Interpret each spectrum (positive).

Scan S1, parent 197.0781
High: m/z 123.0419 / 123.0807 / 155.9743 / 197.0786 [C8H14NaO4+ (precursor)]
Mid: m/z 95.0861 [C7H11+] / 109.1016 / 111.9848 / 113.9640 / 125.0212 [C4H6NaO3+ loss of C4H8O] / 132.9586 / 137.0962 / 139.0754 [C8H11O2+ loss of H3NaO2] / 150.9691 / 173.9832
Result: Likely formula C8H14O4 ([M+Na]+, ion C8H14NaO4+). tR 0.3 min.

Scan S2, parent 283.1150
High: m/z 209.0786 [C9H14NaO4+ loss of C3H6O2] / 283.1157 [C12H20NaO6+ (precursor)]
Mid: m/z 89.0603 [C4H9O2+] / 95.0863 [C7H11+] / 97.0652 [C6H9O+] / 109.0653 [C7H9O+] / 123.0419 / 123.0808 / 139.0753 [C8H11O2+] / 183.9126 / 225.1126 [C12H17O4+ loss of H3NaO2] / 227.9375 / 231.9000
Low: m/z 125.0211 [C4H6NaO3+]
Result: Likely formula C12H20O6 ([M+Na]+, ion C12H20NaO6+). tR 0.3 min.

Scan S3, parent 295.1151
High: m/z 295.1156 [C13H20NaO6+ (precursor)]
Mid: m/z 123.0421 / 123.0808 / 207.0994 [C10H16NaO3+ loss of C3H4O3] / 237.1097 [C11H18NaO4+ loss of C2H2O2]
Low: m/z 97.0655 [C6H9O+] / 179.0679 [C8H12NaO3+] / 181.0838 [C8H14NaO3+] / 195.0992 [C9H16NaO3+] / 248.9407 / 248.9680 / 249.1104 [C12H18NaO4+ loss of CH2O2] / 253.8817 / 262.9836
Result: The ion is C13H20NaO6+. tR 0.4 min.

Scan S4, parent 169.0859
High: m/z 81.0705 [C6H9+ loss of C3H4O3] / 109.0652 [C7H9O+ loss of C2H4O2] / 123.0807
Mid: m/z 79.0549 [C6H7+ loss of C3H6O3] / 111.0444 [C6H7O2+ loss of C3H6O] / 127.0755 [C7H11O2+ loss of C2H2O] / 169.0859 [C9H13O3+ (precursor)]
Low: m/z 95.0860 / 99.0809 / 141.0548 / 141.0910 / 151.0753
Result: Likely formula C9H12O3 ([M+H]+, ion C9H13O3+). tR 1.1 min.
Chance of each structure for C9H12O3 [M+H]+: 3-methyl-2-(3-oxobutyl)-2H-furan-5-one, CC(=O)CCC1OC(=O)C=C1C, p=27%; 3,5-dimethyl-5-(2-oxopropyl)furan-2-one, CC(=O)CC1(C)C=C(C)C(=O)O1, p=14%; CC(=O)CCC1=C(C)COC1=O (in silico), p=5%; none of these, p=54%

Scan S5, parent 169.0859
High: m/z 81.0705 [C6H9+ loss of C3H4O3] / 109.0652 [C7H9O+ loss of C2H4O2] / 123.0807
Mid: m/z 79.0549 [C6H7+ loss of C3H6O3] / 111.0444 [C6H7O2+ loss of C3H6O] / 127.0756 [C7H11O2+ loss of C2H2O] / 169.0859 [C9H13O3+ (precursor)]
Low: m/z 95.0860 / 99.0809 / 141.0546 / 141.0912 / 151.0754
Result: Likely formula C9H12O3 ([M+H]+, ion C9H13O3+). tR 1.5 min.
Chance of each structure for C9H12O3 [M+H]+: 3-methyl-2-(3-oxobutyl)-2H-furan-5-one, CC(=O)CCC1OC(=O)C=C1C, p=27%; 3,5-dimethyl-5-(2-oxopropyl)furan-2-one, CC(=O)CC1(C)C=C(C)C(=O)O1, p=14%; CC(=O)CCC1=C(C)COC1=O (in silico), p=5%; none of these, p=54%

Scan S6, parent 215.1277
High: m/z 97.0653 [C6H9O+] / 123.0807
Mid: m/z 79.0549 [C6H7+] / 95.0861 [C7H11+] / 99.0446 [C5H7O2+] / 101.0601 [C5H9O2+] / 109.0652 [C7H9O+] / 109.1016 [C8H13+] / 121.1016 / 137.0960 / 151.1122 [C10H15O+ loss of CH2O2 + H2O] / 179.1067 [C11H15O2+ loss of 2 H2O] / 191.9716 / 215.1277 [C11H19O4+ (precursor)]
Result: Likely formula C11H18O4 ([M+H]+, ion C11H19O4+). tR 4.2 min.

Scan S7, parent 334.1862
High: m/z 97.0653 [C6H9O+] / 101.0602 [C5H9O2+] / 109.0653 [C7H9O+] / 113.0601 [C6H9O2+] / 115.0757 [C6H11O2+] / 123.0807 / 169.0859 [C9H13O3+]
Mid: m/z 81.0706 [C6H9+] / 85.0654 [C5H9O+] / 95.0860 [C7H11+] / 99.0445 [C5H7O2+] / 111.0807 [C7H11O+] / 131.0704 [C6H11O3+] / 137.0964
Result: Likely formula C15H24O7 ([M+NH4]+, ion C15H28NO7+). tR 4.5 min.

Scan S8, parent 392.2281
High: m/z 97.0653 [C6H9O+] / 99.0445 [C5H7O2+] / 101.0602 [C5H9O2+] / 113.0600 [C6H9O2+] / 123.0807
Mid: m/z 95.0861 [C7H11+] / 109.0652 [C7H9O+] / 111.0809 [C7H11O+] / 115.0757 [C6H11O2+] / 137.0963 / 139.0752 [C8H11O2+] / 149.0235 [C8H5O3+] / 169.0863 [C9H13O3+] / 171.1022 [C9H15O3+]
Result: Likely formula C18H30O8 ([M+NH4]+, ion C18H34NO8+). tR 4.5 min.
Chance of each structure for C18H30O8 [M+NH4]+: CC(OCC1CO1)C(OCC1CO1)C(OCC1CO1)C(C)OCC1CO1, p=7%; C(OCC(COCC1CO1)C(COCC1CO1)COCC1CO1)C1CO1, p=4%; none of these, p=89%

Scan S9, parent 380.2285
High: m/z 97.0653 [C6H9O+] / 99.0447 [C5H7O2+] / 113.0601 [C6H9O2+] / 123.0807
Mid: m/z 79.0549 [C6H7+] / 93.0704 [C7H9+] / 95.0496 [C6H7O+] / 95.0860 [C7H11+] / 101.0602 [C5H9O2+] / 111.0810 [C7H11O+] / 115.0756 [C6H11O2+] / 131.0706 [C6H11O3+] / 137.0957 / 339.1421
Result: Likely formula C17H30O8 ([M+NH4]+, ion C17H34NO8+). tR 4.5 min.

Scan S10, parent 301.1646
High: m/z 97.0653 [C6H9O+] / 99.0446 [C5H7O2+] / 101.0602 [C5H9O2+] / 123.0807 / 285.0103
Mid: m/z 95.0861 [C7H11+] / 109.0652 [C7H9O+] / 109.1017 [C8H13+] / 111.0445 [C6H7O2+] / 111.0808 [C7H11O+] / 113.0602 [C6H9O2+] / 115.0756 [C6H11O2+] / 137.0962 / 175.0281
Result: The ion is C15H25O6+. tR 4.6 min.

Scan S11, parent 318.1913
High: m/z 97.0654 [C6H9O+] / 99.0446 [C5H7O2+] / 101.0604 [C5H9O2+] / 111.0807 [C7H11O+] / 113.0601 [C6H9O2+] / 115.0756 [C6H11O2+] / 123.0807
Mid: m/z 95.0860 [C7H11+] / 99.0809 [C6H11O+] / 121.1013 / 137.0964 / 157.0860 [C8H13O3+] / 169.0856 [C9H13O3+] / 277.1411
Result: Likely formula C15H24O6 ([M+NH4]+, ion C15H28NO6+). tR 4.7 min.

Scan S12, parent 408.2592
High: m/z 97.0653 [C6H9O+] / 99.0447 [C5H7O2+] / 101.0601 [C5H9O2+] / 113.0600 [C6H9O2+] / 115.0757 [C6H11O2+] / 123.0806
Mid: m/z 81.0706 [C6H9+] / 85.0656 [C5H9O+] / 95.0862 [C7H11+] / 109.0653 [C7H9O+] / 111.0806 [C7H11O+] / 131.0706 [C6H11O3+] / 137.0963 / 169.0858 [C9H13O3+]
Result: Likely formula C19H34O8 ([M+NH4]+, ion C19H38NO8+). tR 4.7 min.

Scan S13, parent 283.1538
High: m/z 97.0654 [C6H9O+] / 123.0807
Mid: m/z 95.0860 [C7H11+] / 109.0652 [C7H9O+] / 109.1016 [C8H13+] / 111.0805 [C7H11O+] / 113.0599 [C6H9O2+] / 137.0964 / 139.0754 [C8H11O2+] / 169.0859 [C9H13O3+] / 172.9894 / 179.1075 [C11H15O2+] / 209.0791 / 283.1532 [C15H23O5+ (precursor)]
Result: The ion is C15H23O5+. tR 4.7 min.

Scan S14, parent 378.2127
High: m/z 97.0653 [C6H9O+] / 111.0810 [C7H11O+]
Mid: m/z 79.0548 [C6H7+] / 93.0703 [C7H9+] / 95.0858 [C7H11+] / 99.0446 [C5H7O2+] / 101.0601 [C5H9O2+] / 109.0652 [C7H9O+] / 113.0601 [C6H9O2+] / 115.0757 [C6H11O2+] / 121.1018 / 123.0809 / 137.0962 / 155.1070 [C9H15O2+]
Result: The ion is C17H32NO8+. tR 4.9 min.
Chance of each structure for C17H28O8 [M+NH4]+: C(OCC(COCC1CO1)(COCC1CO1)COCC1CO1)C1CO1, p=25%; none of these, p=75%

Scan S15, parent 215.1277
High: m/z 95.0860 [C7H11+] / 97.0653 [C6H9O+] / 123.0807
Mid: m/z 81.0708 [C6H9+] / 99.0445 [C5H7O2+] / 109.0651 [C7H9O+] / 109.1016 [C8H13+] / 121.1013 / 137.0961 / 151.1481 / 215.1264 [C11H19O4+ (precursor)]
Low: m/z 119.0860 [C9H11+ loss of C2H8O4] / 155.1069 [C9H15O2+ loss of C2H4O2] / 179.1067 [C11H15O2+ loss of 2 H2O]
Result: Likely formula C11H18O4 ([M+H]+, ion C11H19O4+). tR 5.0 min.

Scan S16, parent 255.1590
High: m/z 95.0860 [C7H11+] / 97.0653 [C6H9O+] / 109.1016 [C8H13+] / 123.0807 / 137.0962 / 139.0757 [C8H11O2+] / 172.9897 / 179.1067 [C11H15O2+ loss of C3H8O2] / 195.1380 [C12H19O2+ loss of C2H4O2] / 213.9923
Mid: m/z 111.0445 [C6H7O2+] / 121.1014 / 232.0036 / 255.1596 [C14H23O4+ (precursor)]
Result: Likely formula C14H22O4 ([M+H]+, ion C14H23O4+). tR 5.1 min.

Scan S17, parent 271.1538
High: m/z 95.0862 [C7H11+] / 97.0652 [C6H9O+] / 99.0445 [C5H7O2+] / 101.0603 [C5H9O2+] / 107.0859 [C8H11+] / 109.1017 [C8H13+] / 111.0807 [C7H11O+] / 113.0599 [C6H9O2+] / 123.0807 / 135.0809 [C9H11O+] / 137.0961
Mid: m/z 109.0650 [C7H9O+] / 115.0757 [C6H11O2+] / 121.1017
Result: Best ion formula, uncertain: C14H23O5+. tR 5.1 min.

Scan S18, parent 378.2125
High: m/z 97.0654 [C6H9O+] / 99.0446 [C5H7O2+] / 111.0810 [C7H11O+] / 113.0601 [C6H9O2+]
Mid: m/z 79.0547 [C6H7+] / 83.0497 [C5H7O+] / 95.0498 [C6H7O+] / 95.0861 [C7H11+] / 101.0602 [C5H9O2+] / 109.0649 [C7H9O+] / 115.0759 [C6H11O2+] / 123.0808 / 137.0964 / 155.1065 [C9H15O2+]
Result: The ion is C17H32NO8+. tR 5.3 min.
Chance of each structure for C17H28O8 [M+NH4]+: C(OCC(COCC1CO1)(COCC1CO1)COCC1CO1)C1CO1, p=25%; none of these, p=75%

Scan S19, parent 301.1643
High: m/z 113.0601 [C6H9O2+]
Mid: m/z 95.0861 [C7H11+] / 97.0654 [C6H9O+] / 99.0446 [C5H7O2+] / 101.0603 [C5H9O2+] / 109.0652 [C7H9O+] / 109.1015 [C8H13+] / 111.0444 [C6H7O2+] / 111.0807 [C7H11O+] / 115.0755 [C6H11O2+] / 121.1015 / 123.0806 / 137.0962
Low: m/z 119.0861 [C9H11+]
Result: Best ion formula, uncertain: C15H25O6+. tR 5.4 min.

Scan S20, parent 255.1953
High: m/z 95.0861 [C7H11+] / 107.0859 [C8H11+] / 109.1016 [C8H13+] / 121.1014 / 123.0807 / 137.0962 / 172.9897 / 191.1794 [C14H23+ loss of CH2O2 + H2O] / 219.1745 [C15H23O+ loss of 2 H2O] / 237.1849 [C15H25O2+ loss of H2O]
Mid: m/z 97.0653 [C6H9O+] / 113.0601 [C6H9O2+] / 135.1170 [C10H15+] / 177.1638 [C13H21+ loss of C2H6O3]
Result: The ion is C15H27O3+. tR 5.4 min.

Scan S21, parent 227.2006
High: m/z 95.0861 [C7H11+] / 107.0860 [C8H11+] / 109.0652 [C7H9O+] / 109.1016 [C8H13+] / 121.1015 / 123.0807 / 123.1171 / 135.1171 / 149.0963 / 149.1326 [C11H17+ loss of C3H10O2] / 151.1482 [C11H19+ loss of C3H8O2] / 169.0860 / 191.1795 [C14H23+ loss of 2 H2O]
Mid: m/z 81.0705 [C6H9+]
Result: The ion is C14H27O2+. Likely class: Fatty Acyls. tR 5.8 min.

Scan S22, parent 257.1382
High: m/z 95.0860 [C7H11+] / 97.0653 [C6H9O+] / 101.0602 [C5H9O2+] / 109.0652 [C7H9O+] / 109.1015 [C8H13+] / 111.0445 [C6H7O2+] / 111.0808 [C7H11O+] / 113.0600 [C6H9O2+] / 123.0805 / 123.1171 / 137.0962 / 138.0997 / 193.1232 [C12H17O2+ loss of CH2O2 + H2O] / 239.1276
Result: Likely formula C13H20O5 ([M+H]+, ion C13H21O5+). tR 5.9 min.

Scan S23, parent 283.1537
High: m/z 123.0808
Mid: m/z 95.0861 [C7H11+] / 97.0653 [C6H9O+] / 107.0862 [C8H11+] / 109.0653 [C7H9O+] / 109.1017 [C8H13+] / 111.0809 [C7H11O+] / 115.0759 [C6H11O2+] / 121.1015 / 137.0964 / 179.1071 [C11H15O2+] / 209.0789 / 265.2155 / 283.1526 [C15H23O5+ (precursor)]
Result: The ion is C15H23O5+. tR 6.0 min.

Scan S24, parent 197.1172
High: m/z 95.0861 [C7H11+] / 109.1016 [C8H13+ loss of C3H4O3] / 113.9640 / 114.9666 / 121.1014 / 123.0807 / 137.0962 / 139.0754 [C8H11O2+ loss of C3H6O] / 155.9744
Mid: m/z 97.0653 [C6H9O+] / 119.0857 [C9H11+ loss of C2H6O3] / 131.9743 / 132.9585 / 179.1068 [C11H15O2+ loss of H2O]
Result: The ion is C11H17O3+. tR 6.0 min.

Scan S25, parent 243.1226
High: m/z 95.0861 [C7H11+] / 97.0653 [C6H9O+] / 109.1016 [C8H13+] / 115.0757 [C6H11O2+] / 123.0807 / 137.0963 / 179.1069 [C11H15O2+ loss of CH2O2 + H2O]
Mid: m/z 101.0602 [C5H9O2+] / 109.0651 [C7H9O+] / 113.0600 [C6H9O2+] / 121.1016 / 125.0601 [C7H9O2+] / 139.0752 [C8H11O2+] / 165.0911 [C10H13O2+ loss of C2H6O3]
Result: The ion is C12H19O5+. tR 6.2 min.

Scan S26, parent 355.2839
High: m/z 95.0861 [C7H11+] / 109.1015 [C8H13+] / 123.1170 / 151.1483 [C11H19+]
Mid: m/z 81.0705 [C6H9+] / 83.0862 [C6H11+] / 97.0654 [C6H9O+] / 107.0859 [C8H11+] / 109.0652 [C7H9O+] / 121.1015 / 123.0807 / 137.1324 [C10H17+] / 149.1326 [C11H17+] / 337.2729
Result: Likely formula C21H38O4 ([M+H]+, ion C21H39O4+). tR 6.4 min.

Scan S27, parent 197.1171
High: m/z 95.0860 [C7H11+] / 109.1015 [C8H13+ loss of C3H4O3] / 113.9640 / 121.1014 / 123.0807 / 137.0962 / 139.0754 [C8H11O2+ loss of C3H6O]
Mid: m/z 97.0653 [C6H9O+] / 114.9662 / 119.0856 [C9H11+ loss of C2H6O3] / 131.9743 / 139.1118 [C9H15O+ loss of C2H2O2] / 155.9745 / 179.1067 [C11H15O2+ loss of H2O]
Result: The ion is C11H17O3+. tR 6.4 min.

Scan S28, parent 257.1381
High: m/z 95.0861 [C7H11+] / 97.0653 [C6H9O+] / 101.0602 [C5H9O2+] / 109.0652 [C7H9O+] / 109.1016 [C8H13+] / 111.0445 [C6H7O2+] / 111.0807 [C7H11O+] / 113.0600 [C6H9O2+] / 123.0808 / 137.0963 / 138.0995 / 181.0856 / 193.1222 [C12H17O2+ loss of CH2O2 + H2O] / 221.1174 [C13H17O3+ loss of 2 H2O]
Result: Likely formula C13H20O5 ([M+H]+, ion C13H21O5+). tR 6.5 min.

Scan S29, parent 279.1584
High: m/z 149.0234 [C8H5O3+]
Mid: m/z 95.0861 [C7H11+] / 109.1016 [C8H13+] / 123.0807 / 221.1154 / 279.1571 [C16H23O4+ (precursor)]
Low: m/z 81.0706 / 97.0653 / 107.0859 / 121.1015 / 123.1171 / 137.0962 / 163.1121 / 219.0575
Result: The ion is C16H23O4+. Likely class: Benzene and substituted derivatives. tR 6.8 min.

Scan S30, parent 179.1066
High: m/z 137.0962 / 179.1066 [C11H15O2+ (precursor)]
Mid: m/z 95.0861 [C7H11+ loss of C4H4O2] / 109.1016 [C8H13+ loss of C3H2O2] / 119.0858 [C9H11+ loss of C2H4O2] / 121.0649 [C8H9O+ loss of C3H6O] / 121.1015 / 123.0805 / 128.9510 / 133.1014 [C10H13+ loss of CH2O2] / 136.0883 [C9H12O+•] / 146.9613 / 151.1118 [C10H15O+ loss of CO] / 161.0962 [C11H13O+ loss of H2O]
Result: The ion is C11H15O2+. Likely class: Organooxygen compounds. tR 6.8 min.

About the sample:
Mass spectrometer: Q Exactive
Study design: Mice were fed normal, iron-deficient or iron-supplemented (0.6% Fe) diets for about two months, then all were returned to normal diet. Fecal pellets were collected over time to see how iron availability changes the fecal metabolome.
Run type: blank
Method: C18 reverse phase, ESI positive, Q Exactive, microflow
Dataset: 09182020 Mouse diet study microflow
Tags: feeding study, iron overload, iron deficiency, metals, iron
